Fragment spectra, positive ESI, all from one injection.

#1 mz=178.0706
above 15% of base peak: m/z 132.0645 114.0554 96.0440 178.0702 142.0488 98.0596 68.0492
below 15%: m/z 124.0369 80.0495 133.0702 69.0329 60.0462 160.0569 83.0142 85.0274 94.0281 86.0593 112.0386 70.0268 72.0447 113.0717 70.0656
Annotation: The ion is C6H12NO5+. Confidence 1.00. It comes off at 0.3 min.
Peak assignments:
  178.0702 precursor
  132.0645 C5H10NO3+ loss of CH2O2
  114.0554 C5H8NO2+ loss of CH2O2 + H2O
  112.0386 C5H6NO2+ loss of CH6O3
  98.0596 C5H8NO+ loss of CH4O4
  96.0440 C5H6NO+ loss of CH6O4
  94.0281 C5H4NO+ loss of CH8O4
  86.0593 C4H8NO+ loss of C2H4O4
  85.0274 C4H5O2+ loss of C2H7NO3
  80.0495 C5H6N+ loss of CH6O5
  72.0447 C3H6NO+
  70.0656 C4H8N+
  69.0329 C4H5O+
  68.0492 C4H6N+

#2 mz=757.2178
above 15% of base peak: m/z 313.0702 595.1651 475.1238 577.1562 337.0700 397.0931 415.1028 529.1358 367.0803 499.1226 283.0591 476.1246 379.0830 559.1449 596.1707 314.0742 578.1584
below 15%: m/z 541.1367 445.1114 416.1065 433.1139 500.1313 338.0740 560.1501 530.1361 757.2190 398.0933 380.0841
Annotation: The ion is C33H41O20+. Confidence 0.99. It comes off at 3.2 min.
Peak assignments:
  757.2190 precursor
  595.1651 C27H31O15+
  577.1562 C27H29O14+
  559.1449 C27H27O13+
  541.1367 C20H29O17+
  529.1358 C26H25O12+
  499.1226 C25H23O11+
  475.1238 C23H23O11+
  445.1114 C22H21O10+
  433.1139 C21H21O10+
  415.1028 C21H19O9+
  397.0931 C21H17O8+
  379.0830 C21H15O7+
  367.0803 C20H15O7+
  337.0700 C19H13O6+
  313.0702 C17H13O6+
  283.0591 C16H11O5+

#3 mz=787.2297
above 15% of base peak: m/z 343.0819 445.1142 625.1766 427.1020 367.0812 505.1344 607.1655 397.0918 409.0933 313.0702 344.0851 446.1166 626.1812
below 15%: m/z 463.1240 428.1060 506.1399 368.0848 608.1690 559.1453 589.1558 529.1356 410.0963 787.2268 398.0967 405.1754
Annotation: Ion C34H43O21+, likely [M+H]+ of C34H42O21; structure open. Confidence 0.98. It comes off at 3.3 min.
Peak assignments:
  787.2268 precursor
  625.1766 C28H33O16+
  607.1655 C28H31O15+
  589.1558 C28H29O14+
  559.1453 C27H27O13+
  529.1356 C26H25O12+
  505.1344 C24H25O12+
  463.1240 C22H23O11+
  445.1142 C22H21O10+
  427.1020 C22H19O9+
  409.0933 C22H17O8+
  405.1754 C18H29O10+
  397.0918 C21H17O8+
  367.0812 C20H15O7+
  343.0819 C18H15O7+
  313.0702 C17H13O6+

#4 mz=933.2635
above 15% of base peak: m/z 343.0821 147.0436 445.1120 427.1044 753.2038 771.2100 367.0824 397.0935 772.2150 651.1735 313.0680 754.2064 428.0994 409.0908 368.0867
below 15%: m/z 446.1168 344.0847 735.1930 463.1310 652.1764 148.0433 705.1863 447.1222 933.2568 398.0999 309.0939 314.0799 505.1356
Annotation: The ion is C43H49O23+. Likely class: Flavonoids. Confidence 0.98. It comes off at 4.0 min.
Peak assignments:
  933.2568 precursor
  771.2100 C37H39O18+
  753.2038 C37H37O17+
  705.1863 C29H37O20+
  652.1764 C33H32O14+•
  505.1356 C24H25O12+
  447.1222 C29H19O5+
  445.1120 C22H21O10+
  427.1044 C22H19O9+
  409.0908 C22H17O8+
  397.0935 C21H17O8+
  367.0824 C20H15O7+
  343.0821 C18H15O7+
  147.0436 C9H7O2+

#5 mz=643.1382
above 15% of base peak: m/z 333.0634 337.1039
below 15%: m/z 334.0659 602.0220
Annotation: The ion is C24H28N8NaO8S2+. Confidence 0.98. It comes off at 4.4 min.

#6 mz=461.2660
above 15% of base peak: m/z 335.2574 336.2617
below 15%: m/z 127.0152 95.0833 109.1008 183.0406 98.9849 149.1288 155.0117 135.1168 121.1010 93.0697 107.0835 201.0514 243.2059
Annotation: Ion C23H42O7P+, likely [M+H]+ of C23H41O7P; structure open. Likely class: Glycerophospholipids. Confidence 0.99. It comes off at 7.1 min.
Candidates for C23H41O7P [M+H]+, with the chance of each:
  CCC=CCC=CCC=CCCCCCCCC(=O)OCC(O)COP(=O)(O)OCC, p=0.44
  CCC=CCC=CCC=CCCCCCCCC(=O)OC(CO)COP(=O)(O)OCC (in silico), p=0.04
  not listed, p=0.52
Peak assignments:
  335.2574 C21H35O3+
  201.0514 C5H14O6P+
  183.0406 C5H12O5P+
  135.1168 C10H15+
  127.0152 C2H8O4P+
  121.1010 C9H13+
  109.1008 C8H13+
  98.9849 H4O4P+
  93.0697 C7H9+

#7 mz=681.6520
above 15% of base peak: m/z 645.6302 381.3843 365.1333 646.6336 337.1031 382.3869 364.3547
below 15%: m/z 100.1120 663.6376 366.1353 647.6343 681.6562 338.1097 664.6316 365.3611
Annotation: Ion C42H85N2O4+, likely [M+H]+ of C42H84N2O4; structure open. Confidence 0.98. It comes off at 9.7 min.
Candidates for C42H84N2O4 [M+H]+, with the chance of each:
  CCCCCCC(O)CCCCCCCCCCC(=O)NCCCCCCNC(=O)CCCCCCCCCCC(O)CCCCCC, p=0.14
  CCCCCCCCC(O)CCCCCCCCC(=O)NCCCCCCNC(=O)CCCCCCCCC(O)CCCCCCCC, p=0.03
  not listed, p=0.83
Peak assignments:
  681.6562 precursor
  663.6376 C42H83N2O3+ loss of H2O
  645.6302 C42H81N2O2+ loss of 2 H2O
  381.3843 C24H49N2O+
  100.1120 C6H14N+

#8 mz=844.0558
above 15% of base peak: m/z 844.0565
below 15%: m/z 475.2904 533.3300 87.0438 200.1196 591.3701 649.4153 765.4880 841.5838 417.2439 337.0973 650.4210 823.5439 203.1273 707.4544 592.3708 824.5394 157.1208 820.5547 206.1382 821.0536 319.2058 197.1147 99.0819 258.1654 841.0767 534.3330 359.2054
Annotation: Not annotated. It comes off at 10.8 min.

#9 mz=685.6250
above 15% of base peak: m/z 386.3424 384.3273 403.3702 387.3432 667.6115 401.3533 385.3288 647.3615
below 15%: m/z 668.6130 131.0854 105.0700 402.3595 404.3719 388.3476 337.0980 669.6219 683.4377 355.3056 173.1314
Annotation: Ion formula probably C44H81N2O3+. Confidence 0.59. It comes off at 11.1 min.
Candidates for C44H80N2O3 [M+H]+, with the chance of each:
  CCCCCCCCCCCCCCCCCC(=O)NCc1cccc(CNC(=O)CCCCCCCCCCC(O)CCCCCC)c1, p=0.26
  not listed, p=0.74
Peak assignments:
  667.6115 C44H79N2O2+ loss of H2O
  403.3702 C26H47N2O+
  401.3533 C26H45N2O+
  386.3424 C26H44NO+
  384.3273 C26H42NO+
  173.1314 C13H17+
  131.0854 C10H11+
  105.0700 C8H9+

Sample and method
Source given for the study: food metagenome
Instrument: maXis
Preparation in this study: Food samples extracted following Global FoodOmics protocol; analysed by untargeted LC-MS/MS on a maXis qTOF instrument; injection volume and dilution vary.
Run details: material: armenian cucumber
Data set: GFOP - subsets - Qemistree
MassIVE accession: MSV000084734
